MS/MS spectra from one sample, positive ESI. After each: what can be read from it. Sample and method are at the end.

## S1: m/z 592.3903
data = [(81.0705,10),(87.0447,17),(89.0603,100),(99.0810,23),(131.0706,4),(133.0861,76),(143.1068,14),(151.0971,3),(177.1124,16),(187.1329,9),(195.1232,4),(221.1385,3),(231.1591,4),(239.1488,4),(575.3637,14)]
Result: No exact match. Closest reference: dodecaethylene glycol, OCCOCCOCCOCCOCCOCCOCCOCCOCCOCCOCCOCCO ([M+NH4]+ 564.3590), shifted by +28.0313 (+C2H4). 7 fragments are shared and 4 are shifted. That gives C26H54O13 ([M+NH4]+). The link is tentative. RT = 215 s.
Peak assignments: 575.3637: C26H55O13+ loss of NH3 | 221.1385: C10H21O5+ | 177.1124: C8H17O4+ | 133.0861: C6H13O3+ | 131.0706: C6H11O3+ | 89.0603: C4H9O2+ | 87.0447: C4H7O2+

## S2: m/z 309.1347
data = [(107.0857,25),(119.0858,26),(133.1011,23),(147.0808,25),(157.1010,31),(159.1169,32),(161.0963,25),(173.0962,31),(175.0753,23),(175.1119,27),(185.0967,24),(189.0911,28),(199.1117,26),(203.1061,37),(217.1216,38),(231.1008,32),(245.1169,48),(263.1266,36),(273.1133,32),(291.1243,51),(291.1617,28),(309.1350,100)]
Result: C16H21O6+; most likely C16H20O6 as [M+H]+. No structure assigned. Estimated probability 0.93. RT = 208 s.
Peak assignments: 309.1350: C16H21O6+ precursor | 291.1243: C16H19O5+ loss of H2O | 273.1133: C16H17O4+ loss of 2 H2O | 245.1169: C15H17O3+ loss of CH2O2 + H2O | 203.1061: C13H15O2+ | 199.1117: C14H15O+ | 189.0911: C12H13O2+ | 185.0967: C13H13O+ | 175.1119: C12H15O+ | 175.0753: C11H11O2+ | 173.0962: C12H13O+ | 161.0963: C11H13O+ | 159.1169: C12H15+ | 157.1010: C12H13+ | 147.0808: C10H11O+ | 133.1011: C10H13+ | 119.0858: C9H11+ | 107.0857: C8H11+

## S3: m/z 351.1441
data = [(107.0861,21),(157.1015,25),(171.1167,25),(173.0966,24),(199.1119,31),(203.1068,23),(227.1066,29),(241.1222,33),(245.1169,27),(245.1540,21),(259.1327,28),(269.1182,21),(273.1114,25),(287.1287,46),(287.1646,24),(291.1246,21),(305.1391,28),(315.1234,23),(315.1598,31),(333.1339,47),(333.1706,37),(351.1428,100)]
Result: C18H23O7+; most likely C18H22O7 as [M+H]+. No structure assigned. Estimated probability 0.91. RT = 222 s.
Peak assignments: 351.1428: C18H23O7+ precursor | 333.1339: C18H21O6+ loss of H2O | 315.1234: C18H19O5+ loss of 2 H2O | 305.1391: C17H21O5+ loss of CH2O2 | 291.1246: C16H19O5+ loss of C2H4O2 | 287.1287: C17H19O4+ loss of CH2O2 + H2O | 273.1114: C16H17O4+ loss of C2H6O3 | 269.1182: C17H17O3+ loss of CH6O4 | 259.1327: C16H19O3+ loss of C2H4O4 | 245.1540: C16H21O2+ | 245.1169: C15H17O3+ | 241.1222: C16H17O2+ | 227.1066: C15H15O2+ | 203.1068: C13H15O2+ | 199.1119: C14H15O+ | 173.0966: C12H13O+ | 171.1167: C13H15+ | 157.1015: C12H13+ | 107.0861: C8H11+
Structure candidates for C18H22O7 [M+H]+, most likely first: CC1C(=O)OC2CC34C5CC(C(C)(C)C)C3C(=O)OC4(C(=O)O5)C21O, p=0.07 | CCc1oc(=O)cc2c1CC1OC(=O)C3(C)C(O)C(O)C(O)C2(C)C13, p=0.06 | not listed, p=0.87

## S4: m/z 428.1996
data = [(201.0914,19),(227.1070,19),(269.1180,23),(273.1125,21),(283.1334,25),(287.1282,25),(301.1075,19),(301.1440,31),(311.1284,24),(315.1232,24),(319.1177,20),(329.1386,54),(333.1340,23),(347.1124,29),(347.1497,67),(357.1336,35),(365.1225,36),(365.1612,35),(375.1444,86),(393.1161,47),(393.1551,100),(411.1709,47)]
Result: Unassigned. RT = 209 s

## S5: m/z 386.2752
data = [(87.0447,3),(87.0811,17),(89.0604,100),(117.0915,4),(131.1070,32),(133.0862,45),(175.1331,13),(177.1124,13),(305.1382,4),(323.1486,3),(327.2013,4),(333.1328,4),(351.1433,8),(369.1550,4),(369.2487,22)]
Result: C17H40NO8+; most likely C17H36O8 as [M+NH4]+. No structure assigned. Estimated probability 0.99. RT = 220 s.
Peak assignments: 369.2487: C17H37O8+ loss of NH3 | 327.2013: C14H31O8+ loss of C3H9N | 177.1124: C8H17O4+ | 175.1331: C9H19O3+ | 133.0862: C6H13O3+ | 131.1070: C7H15O2+ | 117.0915: C6H13O2+ | 89.0604: C4H9O2+ | 87.0811: C5H11O+
Structure candidates for C17H36O8 [M+NH4]+, most likely first: CCCOCCOCCOCCOCCOCCOCCOCCO, p=0.27 | CC(C)OCCOCCOCCOCCOCCOCCOCCO, p=0.07 | not listed, p=0.66

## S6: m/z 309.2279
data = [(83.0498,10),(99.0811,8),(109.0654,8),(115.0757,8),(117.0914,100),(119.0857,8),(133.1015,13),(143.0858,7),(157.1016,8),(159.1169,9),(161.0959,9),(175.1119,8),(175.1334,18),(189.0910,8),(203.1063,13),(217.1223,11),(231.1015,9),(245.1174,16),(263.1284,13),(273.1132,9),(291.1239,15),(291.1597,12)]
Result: C15H33O6+; most likely C15H32O6 as [M+H]+. No structure assigned. Estimated probability 0.97. RT = 222 s.
Peak assignments: 175.1334: C9H19O3+ | 161.0959: C11H13O+ | 159.1169: C12H15+ | 157.1016: C12H13+ | 143.0858: C11H11+ | 133.1015: C10H13+ | 119.0857: C9H11+ | 117.0914: C6H13O2+ | 115.0757: C6H11O2+ | 109.0654: C7H9O+ | 99.0811: C6H11O+ | 83.0498: C5H7O+

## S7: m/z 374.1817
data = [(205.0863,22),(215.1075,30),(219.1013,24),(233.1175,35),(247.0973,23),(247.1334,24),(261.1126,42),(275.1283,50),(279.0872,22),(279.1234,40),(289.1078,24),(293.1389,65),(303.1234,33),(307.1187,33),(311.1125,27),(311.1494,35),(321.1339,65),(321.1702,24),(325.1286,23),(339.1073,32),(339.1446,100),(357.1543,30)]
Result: C17H28NO8+; most likely C17H24O8 as [M+NH4]+. No structure assigned. Estimated probability 0.98. RT = 218 s.
Peak assignments: 357.1543: C17H25O8+ loss of NH3 | 339.1446: C17H23O7+ loss of H2O + NH3 | 325.1286: C16H21O7+ loss of CH7NO | 321.1339: C17H21O6+ loss of 2 H2O + NH3 | 311.1494: C16H23O6+ loss of CH5NO2 | 311.1125: C15H19O7+ loss of C2H9NO | 307.1187: C16H19O6+ loss of CH9NO2 | 303.1234: C17H19O5+ loss of H9NO3 | 293.1389: C16H21O5+ loss of CH7NO3 | 289.1078: C16H17O5+ loss of CH11NO3 | 279.1234: C15H19O5+ loss of C2H9NO3 | 279.0872: C14H15O6+ loss of C3H13NO2 | 275.1283: C16H19O4+ loss of CH9NO4 | 261.1126: C15H17O4+ | 247.1334: C15H19O3+ | 247.0973: C14H15O4+ | 233.1175: C14H17O3+ | 215.1075: C14H15O2+ | 205.0863: C12H13O3+

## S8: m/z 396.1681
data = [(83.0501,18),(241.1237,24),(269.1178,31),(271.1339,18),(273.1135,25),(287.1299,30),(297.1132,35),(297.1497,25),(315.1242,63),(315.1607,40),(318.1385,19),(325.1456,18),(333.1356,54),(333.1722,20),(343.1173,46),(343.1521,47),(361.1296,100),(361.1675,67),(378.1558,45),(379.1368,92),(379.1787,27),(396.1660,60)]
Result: Ion formula C19H26NO8+; adduct and structure open. Estimated probability 0.99. RT = 204 s.
Peak assignments: 396.1660: C19H26NO8+ precursor | 378.1558: C19H24NO7+ loss of H2O | 361.1296: C19H21O7+ loss of H2O + NH3 | 343.1173: C19H19O6+ loss of 2 H2O + NH3 | 333.1356: C18H21O6+ loss of CH5NO2 | 315.1242: C18H19O5+ loss of CH7NO3 | 297.1132: C18H17O4+ loss of CH9NO4 | 287.1299: C17H19O4+ | 273.1135: C16H17O4+ | 271.1339: C17H19O3+ | 269.1178: C17H17O3+ | 241.1237: C16H17O2+ | 83.0501: C5H7O+

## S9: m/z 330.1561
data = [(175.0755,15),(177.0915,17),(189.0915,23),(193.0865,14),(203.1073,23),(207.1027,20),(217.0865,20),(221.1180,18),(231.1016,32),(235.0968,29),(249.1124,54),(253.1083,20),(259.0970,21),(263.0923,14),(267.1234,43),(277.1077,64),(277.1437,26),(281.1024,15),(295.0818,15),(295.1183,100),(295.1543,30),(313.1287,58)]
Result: C15H24NO7+; most likely C15H20O7 as [M+NH4]+. No structure assigned. Estimated probability 0.99. RT = 200 s.
Peak assignments: 313.1287: C15H21O7+ loss of NH3 | 295.1183: C15H19O6+ loss of H2O + NH3 | 281.1024: C14H17O6+ loss of CH7NO | 277.1077: C15H17O5+ loss of 2 H2O + NH3 | 267.1234: C14H19O5+ loss of CH5NO2 | 263.0923: C14H15O5+ loss of CH9NO2 | 259.0970: C15H15O4+ loss of H9NO3 | 253.1083: C13H17O5+ loss of C2H7NO2 | 249.1124: C14H17O4+ loss of CH7NO3 | 235.0968: C13H15O4+ loss of C2H9NO3 | 231.1016: C14H15O3+ loss of CH9NO4 | 221.1180: C13H17O3+ | 217.0865: C13H13O3+ | 207.1027: C12H15O3+ | 203.1073: C13H15O2+ | 193.0865: C11H13O3+ | 189.0915: C12H13O2+ | 177.0915: C11H13O2+ | 175.0755: C11H11O2+

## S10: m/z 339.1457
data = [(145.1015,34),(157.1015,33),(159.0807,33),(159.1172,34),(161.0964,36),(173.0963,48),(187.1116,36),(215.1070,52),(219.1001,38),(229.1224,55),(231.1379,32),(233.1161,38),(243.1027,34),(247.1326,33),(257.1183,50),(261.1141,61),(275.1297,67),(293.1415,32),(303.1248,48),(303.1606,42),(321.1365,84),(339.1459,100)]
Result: C17H23O7+; most likely C17H22O7 as [M+H]+. No structure assigned. Estimated probability 0.93. RT = 208 s.
Peak assignments: 339.1459: C17H23O7+ precursor | 321.1365: C17H21O6+ loss of H2O | 303.1248: C17H19O5+ loss of 2 H2O | 275.1297: C16H19O4+ loss of CH2O2 + H2O | 261.1141: C15H17O4+ loss of C2H6O3 | 257.1183: C16H17O3+ loss of CH6O4 | 247.1326: C15H19O3+ loss of C2H4O4 | 243.1027: C15H15O3+ loss of C2H8O4 | 231.1379: C15H19O2+ | 229.1224: C15H17O2+ | 215.1070: C14H15O2+ | 187.1116: C13H15O+ | 173.0963: C12H13O+ | 161.0964: C11H13O+ | 159.1172: C12H15+ | 159.0807: C11H11O+ | 157.1015: C12H13+ | 145.1015: C11H13+

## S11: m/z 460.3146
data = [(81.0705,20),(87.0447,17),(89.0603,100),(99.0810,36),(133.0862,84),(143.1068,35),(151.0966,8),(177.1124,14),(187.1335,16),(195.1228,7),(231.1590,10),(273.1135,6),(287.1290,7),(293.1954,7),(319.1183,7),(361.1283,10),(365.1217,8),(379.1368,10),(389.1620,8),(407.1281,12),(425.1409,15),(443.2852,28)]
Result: C20H46NO10+; most likely C20H42O10 as [M+NH4]+. No structure assigned. Likely class: Organooxygen compounds. Estimated probability 0.96. RT = 206 s.
Peak assignments: 443.2852: C20H43O10+ loss of NH3 | 231.1590: C12H23O4+ | 195.1228: C8H19O5+ | 187.1335: C10H19O3+ | 177.1124: C8H17O4+ | 151.0966: C6H15O4+ | 143.1068: C8H15O2+ | 133.0862: C6H13O3+ | 99.0810: C6H11O+ | 89.0603: C4H9O2+ | 87.0447: C4H7O2+ | 81.0705: C6H9+

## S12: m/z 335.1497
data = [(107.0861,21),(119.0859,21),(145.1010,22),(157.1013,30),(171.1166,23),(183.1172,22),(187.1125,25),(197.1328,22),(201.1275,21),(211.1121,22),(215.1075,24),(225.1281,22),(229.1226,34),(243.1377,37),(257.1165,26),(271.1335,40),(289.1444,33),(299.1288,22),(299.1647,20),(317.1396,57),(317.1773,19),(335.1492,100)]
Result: Ion formula C18H23O6+; adduct and structure open. Estimated probability 1.00. RT = 223 s.
Peak assignments: 335.1492: C18H23O6+ precursor | 317.1396: C18H21O5+ loss of H2O | 299.1288: C18H19O4+ loss of 2 H2O | 289.1444: C17H21O4+ loss of CH2O2 | 271.1335: C17H19O3+ loss of CH2O2 + H2O | 257.1165: C16H17O3+ loss of C2H6O3 | 243.1377: C16H19O2+ loss of C2H4O4 | 229.1226: C15H17O2+ | 225.1281: C16H17O+ | 215.1075: C14H15O2+ | 211.1121: C15H15O+ | 201.1275: C14H17O+ | 197.1328: C15H17+ | 187.1125: C13H15O+ | 183.1172: C14H15+ | 171.1166: C13H15+ | 157.1013: C12H13+ | 145.1010: C11H13+ | 119.0859: C9H11+ | 107.0861: C8H11+

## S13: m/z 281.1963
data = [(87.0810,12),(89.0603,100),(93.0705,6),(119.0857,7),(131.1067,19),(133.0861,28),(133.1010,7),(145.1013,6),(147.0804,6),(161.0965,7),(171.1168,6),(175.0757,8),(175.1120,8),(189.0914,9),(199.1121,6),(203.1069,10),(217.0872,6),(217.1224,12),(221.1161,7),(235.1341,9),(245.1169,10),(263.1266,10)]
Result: C13H29O6+; most likely C13H28O6 as [M+H]+. No structure assigned. Estimated probability 0.96. RT = 211 s.
Peak assignments: 147.0804: C10H11O+ | 145.1013: C11H13+ | 133.1010: C10H13+ | 133.0861: C6H13O3+ | 131.1067: C7H15O2+ | 119.0857: C9H11+ | 93.0705: C7H9+ | 89.0603: C4H9O2+ | 87.0810: C5H11O+
Structure candidates for C13H28O6 [M+H]+, most likely first: 2-[2-[2-[2-(2-propoxyethoxy)ethoxy]ethoxy]ethoxy]ethanol, CCCOCCOCCOCCOCCOCCO, p=0.20 | not listed, p=0.80

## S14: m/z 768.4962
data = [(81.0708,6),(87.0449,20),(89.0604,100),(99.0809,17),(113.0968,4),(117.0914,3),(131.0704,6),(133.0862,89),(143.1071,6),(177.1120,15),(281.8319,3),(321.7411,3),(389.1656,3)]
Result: C34H74NO17+; most likely C34H70O17 as [M+NH4]+. No structure assigned. Estimated probability 0.92. RT = 224 s.
Peak assignments: 177.1120: C8H17O4+ | 143.1071: C8H15O2+ | 133.0862: C6H13O3+ | 131.0704: C6H11O3+ | 99.0809: C6H11O+ | 89.0604: C4H9O2+ | 87.0449: C4H7O2+ | 81.0708: C6H9+
Structure candidates for C34H70O17 [M+NH4]+, most likely first: CCC(CO)(COCCOCCOCCOCCOCCOCCOCCO)COCCOCCOCCOCCOCCOCCOCCO (in silico), p=0.07 | CCC(COCCOCCOCCOCCO)(COCCOCCOCCOCCOCCO)COCCOCCOCCOCCOCCO (in silico), p=0.04 | not listed, p=0.89

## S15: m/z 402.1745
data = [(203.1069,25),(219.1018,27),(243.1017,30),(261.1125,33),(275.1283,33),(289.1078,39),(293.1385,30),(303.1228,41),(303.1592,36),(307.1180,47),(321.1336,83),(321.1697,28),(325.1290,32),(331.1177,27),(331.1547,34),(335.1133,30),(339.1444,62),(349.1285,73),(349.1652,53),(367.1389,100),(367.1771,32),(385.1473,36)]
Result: C18H28NO9+; most likely C18H24O9 as [M+NH4]+. No structure assigned. Estimated probability 0.97. RT = 215 s.
Peak assignments: 367.1389: C18H23O8+ loss of H2O + NH3 | 349.1285: C18H21O7+ loss of 2 H2O + NH3 | 339.1444: C17H23O7+ loss of CH5NO2 | 335.1133: C17H19O7+ loss of CH9NO2 | 331.1177: C18H19O6+ loss of H9NO3 | 325.1290: C16H21O7+ loss of C2H7NO2 | 321.1336: C17H21O6+ loss of CH7NO3 | 307.1180: C16H19O6+ loss of C2H9NO3 | 303.1228: C17H19O5+ loss of CH9NO4 | 293.1385: C16H21O5+ | 289.1078: C16H17O5+ | 275.1283: C16H19O4+ | 261.1125: C15H17O4+ | 243.1017: C15H15O3+ | 219.1018: C13H15O3+ | 203.1069: C13H15O2+

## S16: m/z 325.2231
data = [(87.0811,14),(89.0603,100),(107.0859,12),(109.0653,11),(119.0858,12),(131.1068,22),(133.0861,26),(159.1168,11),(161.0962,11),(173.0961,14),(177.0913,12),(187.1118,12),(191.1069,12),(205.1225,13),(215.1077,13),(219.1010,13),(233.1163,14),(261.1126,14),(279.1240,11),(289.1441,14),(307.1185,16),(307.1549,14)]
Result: Ion formula C15H33O7+; adduct and structure open. Another ion of the same compound would help confirm this. Estimated probability 0.94. RT = 216 s.
Peak assignments: 177.0913: C11H13O2+ | 173.0961: C12H13O+ | 161.0962: C11H13O+ | 159.1168: C12H15+ | 133.0861: C6H13O3+ | 131.1068: C7H15O2+ | 119.0858: C9H11+ | 109.0653: C7H9O+ | 107.0859: C8H11+ | 89.0603: C4H9O2+ | 87.0811: C5H11O+

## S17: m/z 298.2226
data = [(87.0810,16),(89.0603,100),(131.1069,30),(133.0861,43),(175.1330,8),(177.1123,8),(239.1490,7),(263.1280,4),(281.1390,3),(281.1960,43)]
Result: C13H32NO6+; most likely C13H28O6 as [M+NH4]+. No structure assigned. Estimated probability 0.99. RT = 210 s.
Peak assignments: 281.1960: C13H29O6+ loss of NH3 | 239.1490: C10H23O6+ loss of C3H9N | 133.0861: C6H13O3+ | 131.1069: C7H15O2+ | 89.0603: C4H9O2+ | 87.0810: C5H11O+
Structure candidates for C13H28O6 [M+NH4]+, most likely first: 2-[2-[2-[2-(2-propoxyethoxy)ethoxy]ethoxy]ethoxy]ethanol, CCCOCCOCCOCCOCCOCCO, p=0.46 | not listed, p=0.54

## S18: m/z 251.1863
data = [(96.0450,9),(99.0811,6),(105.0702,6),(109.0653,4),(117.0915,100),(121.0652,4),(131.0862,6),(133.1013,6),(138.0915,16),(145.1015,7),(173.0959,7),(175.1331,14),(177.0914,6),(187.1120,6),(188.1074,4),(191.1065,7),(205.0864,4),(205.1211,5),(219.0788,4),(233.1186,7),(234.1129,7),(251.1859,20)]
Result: C12H27O5+; most likely C12H26O5 as [M+H]+. No structure assigned. Likely class: Organooxygen compounds. Estimated probability 0.98. RT = 201 s.
Peak assignments: 251.1859: C12H27O5+ precursor | 175.1331: C9H19O3+ loss of C3H8O2 | 133.1013: C10H13+ | 131.0862: C10H11+ | 121.0652: C8H9O+ | 117.0915: C6H13O2+ | 109.0653: C7H9O+ | 105.0702: C8H9+ | 99.0811: C6H11O+

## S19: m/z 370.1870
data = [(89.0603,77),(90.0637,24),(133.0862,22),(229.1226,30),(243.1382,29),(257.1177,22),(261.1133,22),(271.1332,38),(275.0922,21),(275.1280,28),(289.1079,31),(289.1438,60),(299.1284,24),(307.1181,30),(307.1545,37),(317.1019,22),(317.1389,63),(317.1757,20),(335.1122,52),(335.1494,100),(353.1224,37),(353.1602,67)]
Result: C18H28NO7+; most likely C18H24O7 as [M+NH4]+. No structure assigned. Estimated probability 0.97. RT = 218 s.
Peak assignments: 353.1602: C18H25O7+ loss of NH3 | 335.1494: C18H23O6+ loss of H2O + NH3 | 317.1389: C18H21O5+ loss of 2 H2O + NH3 | 307.1545: C17H23O5+ loss of CH5NO2 | 307.1181: C16H19O6+ loss of C2H9NO | 299.1284: C18H19O4+ loss of H9NO3 | 289.1438: C17H21O4+ loss of CH7NO3 | 289.1079: C16H17O5+ loss of C2H11NO2 | 275.1280: C16H19O4+ loss of C2H9NO3 | 275.0922: C15H15O5+ loss of C3H13NO2 | 271.1332: C17H19O3+ loss of CH9NO4 | 261.1133: C15H17O4+ | 257.1177: C16H17O3+ | 243.1382: C16H19O2+ | 229.1226: C15H17O2+ | 133.0862: C6H13O3+ | 89.0603: C4H9O2+

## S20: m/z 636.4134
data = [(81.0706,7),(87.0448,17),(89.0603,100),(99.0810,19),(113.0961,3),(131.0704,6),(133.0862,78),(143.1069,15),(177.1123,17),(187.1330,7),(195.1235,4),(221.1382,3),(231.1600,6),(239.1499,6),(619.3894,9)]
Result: C28H62NO14+; most likely C28H58O14 as [M+NH4]+. No structure assigned. Estimated probability 0.99. RT = 218 s.
Peak assignments: 619.3894: C28H59O14+ loss of NH3 | 239.1499: C10H23O6+ | 231.1600: C12H23O4+ | 187.1330: C10H19O3+ | 177.1123: C8H17O4+ | 143.1069: C8H15O2+ | 133.0862: C6H13O3+ | 131.0704: C6H11O3+ | 99.0810: C6H11O+ | 89.0603: C4H9O2+ | 87.0448: C4H7O2+ | 81.0706: C6H9+

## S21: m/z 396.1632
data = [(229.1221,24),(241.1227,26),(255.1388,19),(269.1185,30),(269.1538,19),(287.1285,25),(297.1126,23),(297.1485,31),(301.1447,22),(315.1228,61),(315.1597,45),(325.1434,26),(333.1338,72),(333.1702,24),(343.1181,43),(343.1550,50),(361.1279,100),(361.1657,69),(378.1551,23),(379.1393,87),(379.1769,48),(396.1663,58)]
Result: Ion formula C19H26NO8+; adduct and structure open. Estimated probability 0.99. RT = 210 s.
Peak assignments: 396.1663: C19H26NO8+ precursor | 379.1393: C19H23O8+ loss of NH3 | 378.1551: C19H24NO7+ loss of H2O | 361.1279: C19H21O7+ loss of H2O + NH3 | 343.1181: C19H19O6+ loss of 2 H2O + NH3 | 333.1338: C18H21O6+ loss of CH5NO2 | 315.1228: C18H19O5+ loss of CH7NO3 | 301.1447: C18H21O4+ loss of CH5NO4 | 297.1126: C18H17O4+ loss of CH9NO4 | 287.1285: C17H19O4+ | 269.1538: C18H21O2+ | 269.1185: C17H17O3+ | 255.1388: C17H19O2+ | 241.1227: C16H17O2+ | 229.1221: C15H17O2+

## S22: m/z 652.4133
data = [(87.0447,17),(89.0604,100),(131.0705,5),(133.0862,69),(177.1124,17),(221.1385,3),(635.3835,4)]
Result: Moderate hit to HO-PEG14-OH, OCCOCCOCCOCCOCCOCCOCCOCCOCCOCCOCCOCCOCCOCCO; C28H58O15 as [M+NH4]+. The formula is firmer than the structure. RT = 201 s.
Peak assignments: 221.1385: C10H21O5+ | 177.1124: C8H17O4+ | 133.0862: C6H13O3+ | 131.0705: C6H11O3+ | 89.0604: C4H9O2+ | 87.0447: C4H7O2+

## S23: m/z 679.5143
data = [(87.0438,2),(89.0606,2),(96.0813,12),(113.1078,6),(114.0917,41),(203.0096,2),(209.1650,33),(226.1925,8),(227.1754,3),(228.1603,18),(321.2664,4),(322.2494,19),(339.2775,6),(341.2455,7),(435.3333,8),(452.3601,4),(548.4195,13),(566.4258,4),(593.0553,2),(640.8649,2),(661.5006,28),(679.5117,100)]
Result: Ion formula C36H67N6O6+; adduct and structure open. Estimated probability 0.90. RT = 213 s.
Peak assignments: 679.5117: C36H67N6O6+ precursor | 661.5006: C36H65N6O5+ loss of H2O | 548.4195: C30H54N5O4+ | 452.3601: C24H46N5O3+ | 339.2775: C18H35N4O2+ | 322.2494: C18H32N3O2+ | 228.1603: C12H22NO3+ | 227.1754: C12H23N2O2+ | 226.1925: C12H24N3O+ | 209.1650: C12H21N2O+ | 114.0917: C6H12NO+ | 113.1078: C6H13N2+ | 96.0813: C6H10N+ | 87.0438: C4H7O2+

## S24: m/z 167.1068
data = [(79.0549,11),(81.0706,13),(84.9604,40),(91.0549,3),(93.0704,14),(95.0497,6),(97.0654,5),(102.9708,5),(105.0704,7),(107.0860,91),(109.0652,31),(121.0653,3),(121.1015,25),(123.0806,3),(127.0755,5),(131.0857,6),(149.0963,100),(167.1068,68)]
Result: Ion formula C10H15O2+; adduct and structure open. Estimated probability 1.00. RT = 205 s.
Peak assignments: 167.1068: C10H15O2+ precursor | 149.0963: C10H13O+ loss of H2O | 131.0857: C10H11+ loss of 2 H2O | 127.0755: C7H11O2+ loss of C3H4 | 121.1015: C9H13+ loss of CH2O2 | 109.0652: C7H9O+ loss of C3H6O | 107.0860: C8H11+ loss of C2H4O2 | 105.0704: C8H9+ loss of C2H6O2 | 97.0654: C6H9O+ loss of C4H6O | 95.0497: C6H7O+ loss of C4H8O | 93.0704: C7H9+ loss of C3H6O2 | 81.0706: C6H9+ loss of C4H6O2 | 79.0549: C6H7+ loss of C4H8O2

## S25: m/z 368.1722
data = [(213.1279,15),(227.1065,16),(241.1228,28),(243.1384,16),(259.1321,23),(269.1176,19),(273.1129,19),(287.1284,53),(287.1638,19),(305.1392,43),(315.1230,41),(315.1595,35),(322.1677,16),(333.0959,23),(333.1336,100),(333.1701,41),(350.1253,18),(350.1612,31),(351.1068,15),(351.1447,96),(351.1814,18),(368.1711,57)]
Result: Ion formula C18H26NO7+; adduct and structure open. Estimated probability 1.00. RT = 210 s.
Peak assignments: 368.1711: C18H26NO7+ precursor | 351.1447: C18H23O7+ loss of NH3 | 350.1612: C18H24NO6+ loss of H2O | 333.1336: C18H21O6+ loss of H2O + NH3 | 322.1677: C17H24NO5+ loss of CH2O2 | 315.1230: C18H19O5+ loss of 2 H2O + NH3 | 305.1392: C17H21O5+ loss of CH5NO2 | 287.1284: C17H19O4+ loss of CH7NO3 | 273.1129: C16H17O4+ loss of C2H9NO3 | 269.1176: C17H17O3+ loss of CH9NO4 | 243.1384: C16H19O2+ | 241.1228: C16H17O2+ | 227.1065: C15H15O2+ | 213.1279: C15H17O+

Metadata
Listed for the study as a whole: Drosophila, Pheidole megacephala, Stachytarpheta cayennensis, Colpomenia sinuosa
MS platform: Q Exactive
Sample metadata: extract: methanol (100%); latitude and longitude as deposited: 21.64 N, 158.07 W; material: seawater dissolved organic matter; method: C18 reverse phase, positive mode, Q Exactive
Project: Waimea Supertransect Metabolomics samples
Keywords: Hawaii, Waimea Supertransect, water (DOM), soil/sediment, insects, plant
